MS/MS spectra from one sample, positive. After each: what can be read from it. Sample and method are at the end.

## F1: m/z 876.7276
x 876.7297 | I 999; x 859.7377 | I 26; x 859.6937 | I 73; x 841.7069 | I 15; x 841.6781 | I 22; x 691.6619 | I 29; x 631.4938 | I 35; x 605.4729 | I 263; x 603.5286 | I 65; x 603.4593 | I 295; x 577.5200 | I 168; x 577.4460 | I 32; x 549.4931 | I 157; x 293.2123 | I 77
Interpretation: The ion is C53H98NO8+. Likely class: Glycerolipids. (p = 0.99). Retention time: 519 s.
Peak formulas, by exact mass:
- m/z 293.2123 C18H29O3+
- m/z 577.4460 C35H61O6+
- m/z 577.5200 C37H69O4+
- m/z 603.4593 C37H63O6+
- m/z 605.4729 C37H65O6+
- m/z 631.4938 C39H67O6+
- m/z 691.6619 C45H87O4+
- m/z 876.7297 C53H98NO8+ precursor

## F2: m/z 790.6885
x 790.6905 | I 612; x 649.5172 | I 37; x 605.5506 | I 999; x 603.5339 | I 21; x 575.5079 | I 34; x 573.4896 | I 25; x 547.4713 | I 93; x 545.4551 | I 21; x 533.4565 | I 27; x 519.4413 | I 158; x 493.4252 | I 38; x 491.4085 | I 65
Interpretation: Ion C49H92NO6+, likely [M+NH4]+ of C49H88O6; structure open. Likely class: Glycerolipids. (p = 0.96). Retention time: 576 s.
Peak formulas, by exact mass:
- m/z 491.4085 C31H55O4+
- m/z 519.4413 C33H59O4+
- m/z 547.4713 C35H63O4+
- m/z 605.5506 C39H73O4+
- m/z 790.6905 C49H92NO6+ precursor

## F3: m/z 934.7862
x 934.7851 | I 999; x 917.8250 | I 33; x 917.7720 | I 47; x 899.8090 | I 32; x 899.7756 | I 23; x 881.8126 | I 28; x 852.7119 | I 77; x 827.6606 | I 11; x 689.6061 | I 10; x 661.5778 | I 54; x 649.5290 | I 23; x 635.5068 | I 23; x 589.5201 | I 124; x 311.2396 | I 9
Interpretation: The ion is C60H104NO6+. Likely class: Glycerolipids. (p = 0.96). Retention time: 609 s.
Peak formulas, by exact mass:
- m/z 589.5201 C38H69O4+
- m/z 635.5068 C42H67O4+
- m/z 649.5290 C39H71NO6+•
- m/z 661.5778 C42H77O5+
- m/z 689.6061 C44H81O5+
- m/z 852.7119 C54H94NO6+ loss of C6H10
- m/z 899.7756 C60H101NO4+•
- m/z 934.7851 C60H104NO6+ precursor

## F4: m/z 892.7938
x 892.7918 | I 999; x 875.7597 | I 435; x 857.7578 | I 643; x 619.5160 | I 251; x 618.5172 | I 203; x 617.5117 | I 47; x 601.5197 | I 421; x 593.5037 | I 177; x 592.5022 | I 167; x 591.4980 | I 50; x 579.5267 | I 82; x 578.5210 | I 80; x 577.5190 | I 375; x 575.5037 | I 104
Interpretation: The ion is C55H106NO7+. (p = 0.92). Retention time: 569 s.
Peak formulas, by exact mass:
- m/z 575.5037 C37H67O4+
- m/z 577.5190 C37H69O4+
- m/z 591.4980 C37H67O5+
- m/z 592.5022 C37H68O5+•
- m/z 593.5037 C36H67NO5+•
- m/z 618.5172 C39H70O5+•
- m/z 619.5160 C38H69NO5+•
- m/z 857.7578 C55H101O6+ loss of H2O + NH3
- m/z 892.7918 C55H106NO7+ precursor

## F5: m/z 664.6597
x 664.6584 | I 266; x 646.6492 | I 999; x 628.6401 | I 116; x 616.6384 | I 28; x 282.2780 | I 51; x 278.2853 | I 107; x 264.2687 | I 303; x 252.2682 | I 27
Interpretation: Level 3: Cer 43:1;O2 | C43H85NO3 | [M+H]+. Retention time: 545 s.
Peak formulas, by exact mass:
- m/z 264.2687 C18H34N+
- m/z 278.2853 C19H36N+
- m/z 282.2780 C18H36NO+
- m/z 628.6401 C43H82NO+ loss of 2 H2O
- m/z 646.6492 C43H84NO2+ loss of H2O
- m/z 664.6584 C43H86NO3+ precursor

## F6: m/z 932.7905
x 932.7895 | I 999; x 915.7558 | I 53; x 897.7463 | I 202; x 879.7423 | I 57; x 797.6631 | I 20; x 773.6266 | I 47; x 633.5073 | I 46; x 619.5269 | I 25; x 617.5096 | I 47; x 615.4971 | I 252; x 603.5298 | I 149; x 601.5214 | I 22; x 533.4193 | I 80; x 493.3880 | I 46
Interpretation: The ion is C57H106NO8+. Likely class: Glycerolipids. (p = 1.00). Retention time: 532 s.
Peak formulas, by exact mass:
- m/z 493.3880 C30H53O5+
- m/z 533.4193 C33H57O5+
- m/z 601.5214 C39H69O4+
- m/z 603.5298 C39H71O4+
- m/z 615.4971 C39H67O5+
- m/z 617.5096 C39H69O5+
- m/z 619.5269 C39H71O5+
- m/z 633.5073 C39H69O6+
- m/z 773.6266 C48H85O7+
- m/z 879.7423 C57H99O6+ loss of 2 H2O + NH3
- m/z 932.7895 C57H106NO8+ precursor

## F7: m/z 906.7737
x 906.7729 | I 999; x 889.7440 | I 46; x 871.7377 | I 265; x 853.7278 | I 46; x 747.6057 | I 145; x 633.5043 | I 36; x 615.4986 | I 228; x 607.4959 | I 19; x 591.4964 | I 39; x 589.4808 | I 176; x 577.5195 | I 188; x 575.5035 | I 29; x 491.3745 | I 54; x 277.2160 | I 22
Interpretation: The ion is C55H104NO8+. Likely class: Glycerolipids. (p = 0.99). Retention time: 526 s.
Peak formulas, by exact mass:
- m/z 277.2160 C18H29O2+
- m/z 491.3745 C30H51O5+
- m/z 575.5035 C37H67O4+
- m/z 577.5195 C37H69O4+
- m/z 589.4808 C37H65O5+
- m/z 591.4964 C37H67O5+
- m/z 607.4959 C37H67O6+
- m/z 633.5043 C39H69O6+
- m/z 747.6057 C45H81NO7+•
- m/z 853.7278 C55H97O6+ loss of 2 H2O + NH3
- m/z 871.7377 C55H99O7+ loss of H2O + NH3
- m/z 889.7440 C55H101O8+ loss of NH3
- m/z 906.7729 C55H104NO8+ precursor

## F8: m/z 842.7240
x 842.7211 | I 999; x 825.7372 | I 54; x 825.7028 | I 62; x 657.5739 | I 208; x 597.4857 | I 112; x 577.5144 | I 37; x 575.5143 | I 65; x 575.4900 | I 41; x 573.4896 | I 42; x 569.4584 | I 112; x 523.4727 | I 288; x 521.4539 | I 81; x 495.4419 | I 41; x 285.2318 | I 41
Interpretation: The ion is C53H96NO6+. Likely class: Glycerolipids. (p = 0.97). Retention time: 594 s.
Peak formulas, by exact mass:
- m/z 495.4419 C31H59O4+
- m/z 521.4539 C33H61O4+
- m/z 523.4727 C33H63O4+
- m/z 569.4584 C37H61O4+
- m/z 573.4896 C37H65O4+
- m/z 575.4900 C36H65NO4+•
- m/z 577.5144 C37H69O4+
- m/z 597.4857 C39H65O4+
- m/z 842.7211 C53H96NO6+ precursor

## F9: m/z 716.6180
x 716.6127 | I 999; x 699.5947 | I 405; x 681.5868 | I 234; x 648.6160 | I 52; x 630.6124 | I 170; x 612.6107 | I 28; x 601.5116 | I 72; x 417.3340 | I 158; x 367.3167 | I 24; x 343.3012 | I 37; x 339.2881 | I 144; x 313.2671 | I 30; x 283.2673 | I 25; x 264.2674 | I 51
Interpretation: DG 18:1_24:4, C45H78O5, [M+NH4]+; diacylglycerol by its class-specific fragments. Chain lengths come from the fragments; sn-positions and double-bond positions are open. Retention time: 503 s.
Peak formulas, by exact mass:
- m/z 264.2674 C18H34N+
- m/z 339.2881 C21H39O3+
- m/z 343.3012 C24H39O+
- m/z 417.3340 C27H45O3+
- m/z 612.6107 C42H78NO+
- m/z 699.5947 C45H79O5+ loss of NH3
- m/z 716.6127 C45H82NO5+ precursor

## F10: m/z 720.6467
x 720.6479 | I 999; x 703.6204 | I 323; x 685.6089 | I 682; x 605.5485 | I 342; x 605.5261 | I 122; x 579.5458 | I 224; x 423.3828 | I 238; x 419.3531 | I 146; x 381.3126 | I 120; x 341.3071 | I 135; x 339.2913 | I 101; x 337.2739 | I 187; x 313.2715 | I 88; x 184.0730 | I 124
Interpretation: diacylglycerol; DG 42:3; C45H82O5; [M+NH4]+. Retention time: 540 s.
Peak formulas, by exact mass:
- m/z 313.2715 C19H37O3+
- m/z 337.2739 C21H37O3+
- m/z 381.3126 C27H41O+
- m/z 419.3531 C27H47O3+
- m/z 423.3828 C27H51O3+
- m/z 605.5485 C39H73O4+
- m/z 685.6089 C45H81O4+ loss of H2O + NH3
- m/z 703.6204 C45H83O5+ loss of NH3
- m/z 720.6479 C45H86NO5+ precursor

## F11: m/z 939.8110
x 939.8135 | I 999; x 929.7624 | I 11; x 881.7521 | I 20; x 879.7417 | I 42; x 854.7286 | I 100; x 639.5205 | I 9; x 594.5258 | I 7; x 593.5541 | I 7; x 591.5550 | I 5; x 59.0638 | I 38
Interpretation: The ion is C59H107N2O6+. Another ion of the same compound would help confirm this. (p = 0.95). Retention time: 622 s.
Peak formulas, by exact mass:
- m/z 594.5258 C40H68NO2+
- m/z 854.7286 C54H96NO6+ loss of C5H11N
- m/z 879.7417 C57H99O6+ loss of C2H8N2
- m/z 881.7521 C57H101O6+ loss of C2H6N2
- m/z 939.8135 C59H107N2O6+ precursor

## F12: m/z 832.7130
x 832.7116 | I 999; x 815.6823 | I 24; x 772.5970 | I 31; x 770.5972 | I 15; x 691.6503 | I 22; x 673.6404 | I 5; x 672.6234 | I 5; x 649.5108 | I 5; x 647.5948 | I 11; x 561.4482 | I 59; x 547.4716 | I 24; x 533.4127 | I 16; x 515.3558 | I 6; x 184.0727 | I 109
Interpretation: Level 3: PC O-40:0 | C48H98NO7P | [M+H]+. Only the total of carbons and double bonds is known. Retention time: 531 s.
Peak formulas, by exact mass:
- m/z 184.0727 C5H15NO4P+
- m/z 815.6823 C48H96O7P+ loss of NH3
- m/z 832.7116 C48H99NO7P+ precursor

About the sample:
Organism: Mus musculus
Run details: material: macrophages; method: QTOF positive mode; genotype: wild type
Study: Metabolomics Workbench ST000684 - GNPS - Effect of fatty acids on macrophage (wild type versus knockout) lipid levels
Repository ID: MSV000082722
